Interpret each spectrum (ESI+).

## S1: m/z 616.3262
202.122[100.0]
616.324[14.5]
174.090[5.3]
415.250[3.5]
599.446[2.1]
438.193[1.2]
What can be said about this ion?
No annotation. RT = 0.7 min

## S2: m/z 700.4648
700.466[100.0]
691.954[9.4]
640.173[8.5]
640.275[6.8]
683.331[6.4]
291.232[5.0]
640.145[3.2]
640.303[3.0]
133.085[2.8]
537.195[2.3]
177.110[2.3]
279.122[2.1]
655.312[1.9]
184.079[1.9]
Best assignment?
Unassigned. RT = 1.1 min

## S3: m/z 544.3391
544.338[100.0] [precursor]
184.073[46.0] [C5H15NO4P+]
526.330[19.1] [C28H49NO6P+ (H2O lost)]
104.108[7.7] [C5H14NO+]
125.000[2.6] [C2H6O4P+]
485.257[2.1]
86.098[1.8]
542.608[1.4]
258.111[1.1]
166.062[0.8]
What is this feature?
Fragments are those of a lysophosphatidylcholine. Mass fits LPC 20:4, C28H50NO7P, as [M+H]+. RT = 1.2 min

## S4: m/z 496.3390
496.339[100.0] [precursor]
184.073[73.1] [C5H15NO4P+]
478.330[66.7] [C24H49NO6P+ (H2O lost)]
104.108[21.7] [C5H14NO+]
313.275[12.4] [C19H37O3+]
125.001[10.2] [C2H6O4P+]
86.098[6.0]
419.257[5.4] [C21H40O6P+ (C3H11NO lost)]
258.111[5.1]
494.760[4.8]
166.063[4.4] [C5H13NO3P+]
60.084[2.1]
163.015[1.0]
Best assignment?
Fragments are those of a lysophosphatidylcholine. Mass fits LPC 16:0, C24H50NO7P, as [M+H]+. RT = 1.5 min

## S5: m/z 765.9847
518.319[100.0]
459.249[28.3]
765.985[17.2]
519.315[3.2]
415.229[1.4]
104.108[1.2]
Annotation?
Unassigned. RT = 1.5 min

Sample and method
Sample origin: Homo sapiens
Study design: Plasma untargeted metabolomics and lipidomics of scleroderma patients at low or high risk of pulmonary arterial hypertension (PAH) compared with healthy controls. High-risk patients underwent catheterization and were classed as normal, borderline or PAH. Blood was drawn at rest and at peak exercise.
This injection: treatment: peak exercise; clinical group: healthy control; material: plasma; method: reversed-phase LC-MS, positive mode, QTOF
Project: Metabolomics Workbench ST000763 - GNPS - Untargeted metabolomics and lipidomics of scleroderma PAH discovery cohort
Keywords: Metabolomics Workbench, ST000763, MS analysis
